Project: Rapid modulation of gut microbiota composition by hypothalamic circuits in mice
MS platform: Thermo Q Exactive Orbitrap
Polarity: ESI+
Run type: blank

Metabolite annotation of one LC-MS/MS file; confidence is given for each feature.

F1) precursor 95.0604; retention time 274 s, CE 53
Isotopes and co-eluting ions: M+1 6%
54.0343 100 C3H4N+
Interpretation: Ion formula C5H7N2+; adduct and structure open. (p = 1.00)

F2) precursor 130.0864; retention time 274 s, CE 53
88.0395 100 C3H6NO2+
71.0130 89 C3H3O2+
85.0398 16
57.0703 11 C4H9+
74.0967 7 C4H12N+
70.0290 4 C3H4NO+
Interpretation: Ion C6H12NO2+, likely [M+H]+ of C6H11NO2; structure open. (p = 0.95).
Possible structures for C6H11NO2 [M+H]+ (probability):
  CC(C)NC(=O)C=CO (in silico), p=0.09
  3-propoxyprop-2-enamide, CCCOC=CC(N)=O, p=0.03
  3-hydroxy-N-propylprop-2-enamide, CCCNC(=O)C=CO, p=0.03
  not listed, p=0.85

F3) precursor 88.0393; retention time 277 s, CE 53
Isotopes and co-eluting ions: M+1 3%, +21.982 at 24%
71.0129 100 C3H3O2+
88.0394 23 C3H6NO2+ (precursor)
70.0653 15
Interpretation: Ion formula C3H6NO2+; adduct and structure open. (p = 1.00)

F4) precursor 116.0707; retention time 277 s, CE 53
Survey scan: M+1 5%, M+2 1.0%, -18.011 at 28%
88.0395 100 C3H6NO2+
71.0130 92 C3H3O2+
116.0708 10 C5H10NO2+ (precursor)
70.0290 7 C3H4NO+
Interpretation: Ion C5H10NO2+, likely [M+H]+ of C5H9NO2; structure open. (p = 0.94)

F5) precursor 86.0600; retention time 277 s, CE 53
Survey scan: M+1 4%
86.0602 100 C4H8NO+ (precursor)
58.0656 32 C3H8N+
56.0497 5 C3H6N+
52.0191 4 C3H2N+
69.9269 3
60.0412 3
Interpretation: Ion formula C4H8NO+; adduct and structure open. (p = 0.99).
Possible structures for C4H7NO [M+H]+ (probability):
  1,3-dimethylaziridin-2-one, CC1C(=O)N1C, p=0.15
  3-ethylaziridin-2-one, CCC1NC1=O, p=0.06
  3,3-dimethylaziridin-2-one, CC1(C)NC1=O, p=0.04
  not listed, p=0.75

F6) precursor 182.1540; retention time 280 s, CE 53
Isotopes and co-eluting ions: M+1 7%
58.0655 100 C3H8N+
150.1282 27 C10H16N+
141.1137 25
182.1544 24 C11H20NO+ (precursor)
84.0806 19 C5H10N+
125.0966 13 C8H13O+
83.0490 13 C5H7O+
166.9849 11
95.8854 8
55.9729 7
51.9409 6
Interpretation: Ion formula C11H20NO+; adduct and structure open. (p = 0.99)

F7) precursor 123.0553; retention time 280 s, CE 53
123.0554 100 C6H7N2O+ (precursor)
95.0606 34 C5H7N2+
92.0015 22
80.0578 16
78.0340 14 C5H4N+
107.0681 7
53.0391 6 C4H5+
115.0058 5
57.0076 5
59.0415 4
Interpretation: Ion C6H7N2O+, likely [M+H]+ of C6H6N2O; structure open. (p = 0.92).
Possible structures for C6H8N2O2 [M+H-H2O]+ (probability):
  gaboxadol, Oc1noc2c1CCNC2, p=0.19
  not listed, p=0.81

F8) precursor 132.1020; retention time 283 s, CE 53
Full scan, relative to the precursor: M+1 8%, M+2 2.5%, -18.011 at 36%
115.0755 100 C6H11O2+
72.0810 88 C4H10N+
102.1027 53
60.0862 41
79.0981 37
65.9089 36
Interpretation: Ion formula C6H14NO2+; adduct and structure open. (p = 0.99)

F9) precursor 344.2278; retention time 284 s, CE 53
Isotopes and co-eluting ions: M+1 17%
327.2024 100 C14H31O8+
89.0599 40 C4H9O2+
133.0861 17 C6H13O3+
328.8875 10
204.1149 9
72.0512 9
110.9794 8
200.0309 8
Interpretation: heptaethylene glycol, OCCOCCOCCOCCOCCOCCOCCO or a close isomer (C14H30O8, [M+NH4]+). (p = 0.93).
Possible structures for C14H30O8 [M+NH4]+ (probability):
  heptaethylene glycol, OCCOCCOCCOCCOCCOCCOCCO, p=0.46
  not listed, p=0.54

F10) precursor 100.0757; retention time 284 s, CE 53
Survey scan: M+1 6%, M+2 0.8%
60.0448 100 C2H6NO+
92.0010 62
58.0654 51 C3H8N+
61.0399 32
74.0966 23
Interpretation: Ion formula C5H10NO+; adduct and structure open. (p = 0.98)

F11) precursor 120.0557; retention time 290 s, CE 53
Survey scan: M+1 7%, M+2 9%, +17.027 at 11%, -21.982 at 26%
52.0186 100 C3H2N+
79.0292 51 C4H3N2+
102.0916 24
92.0044 23
85.9828 17
Interpretation: Ion formula C6H6N3+; adduct and structure open. (p = 1.00)

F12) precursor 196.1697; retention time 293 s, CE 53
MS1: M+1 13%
138.1280 100 C9H16N+
196.1702 74 C12H22NO+ (precursor)
59.0495 42 C3H7O+
121.1012 34 C9H13+
178.1601 11 C12H20N+
79.0544 11 C6H7+
105.0703 10 C8H9+
122.0968 9 C8H12N+
93.0698 9 C7H9+
91.0542 7 C7H7+
95.0495 7 C6H7O+
58.0654 7 C3H8N+
96.0809 6 C6H10N+
Interpretation: Ion formula C12H22NO+; adduct and structure open. (p = 0.99)

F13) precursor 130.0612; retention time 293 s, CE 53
88.0395 100 C3H6NO2+
71.0130 81 C3H3O2+
85.0397 14 C3H5N2O+
57.0702 11
74.0967 9
88.1121 6
Interpretation: Ion C4H8N3O2+, likely [M+H]+ of C4H7N3O2; structure open. (p = 0.98)

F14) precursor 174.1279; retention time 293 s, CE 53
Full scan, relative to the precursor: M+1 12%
174.1281 100 C12H16N+ (precursor)
132.0812 49 C9H10N+
91.0546 23 C7H7+
144.0806 20 C10H10N+
118.0656 20 C8H8N+
168.8246 19
Interpretation: Ion formula C12H16N+; adduct and structure open. (p = 1.00).
Possible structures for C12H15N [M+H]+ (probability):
  2,2,4-Trimethyl-1,2-dihydroquinoline, CC1=CC(C)(C)Nc2ccccc21, p=0.26
  not listed, p=0.74

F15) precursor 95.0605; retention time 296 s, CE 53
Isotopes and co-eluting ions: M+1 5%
54.0343 100 C3H4N+
Interpretation: Ion formula C5H7N2+; adduct and structure open. (p = 1.00)

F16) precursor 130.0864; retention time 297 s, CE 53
88.0395 100 C3H6NO2+
71.0130 81 C3H3O2+
85.0398 16
57.0703 11 C4H9+
74.0967 10 C4H12N+
70.0289 5 C3H4NO+
Interpretation: Ion C6H12NO2+, likely [M+H]+ of C6H11NO2; structure open. (p = 0.95).
Possible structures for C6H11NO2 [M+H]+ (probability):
  CC(C)NC(=O)C=CO (in silico), p=0.09
  3-propoxyprop-2-enamide, CCCOC=CC(N)=O, p=0.03
  3-hydroxy-N-propylprop-2-enamide, CCCNC(=O)C=CO, p=0.03
  not listed, p=0.85

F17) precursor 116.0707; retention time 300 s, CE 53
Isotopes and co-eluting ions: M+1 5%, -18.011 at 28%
88.0395 100 C3H6NO2+
71.0130 88 C3H3O2+
116.0709 11 C5H10NO2+ (precursor)
70.0288 5 C3H4NO+
Interpretation: Ion formula C5H10NO2+; adduct and structure open. (p = 1.00)

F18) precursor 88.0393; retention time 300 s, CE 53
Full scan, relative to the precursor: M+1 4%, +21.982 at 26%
71.0130 100 C3H3O2+
88.0395 22 C3H6NO2+ (precursor)
70.0653 13
Interpretation: Ion formula C3H6NO2+; adduct and structure open. (p = 1.00)

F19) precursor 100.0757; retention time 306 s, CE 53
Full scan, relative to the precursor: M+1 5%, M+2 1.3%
60.0448 100 C2H6NO+
58.0655 5 C3H8N+
Interpretation: Ion formula C5H10NO+; adduct and structure open. (p = 0.97)

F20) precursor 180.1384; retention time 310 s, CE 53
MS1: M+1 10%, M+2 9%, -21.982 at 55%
122.0966 100 C8H12N+
180.1382 39 C11H18NO+ (precursor)
59.0494 26 C3H7O+
56.9425 12
92.0038 12
113.9640 11
79.0542 10 C6H7+
107.0729 10 C7H9N+•
106.0652 6 C7H8N+
55.9348 5
51.0323 4
Interpretation: Ion formula C11H18NO+; adduct and structure open. (p = 0.99)
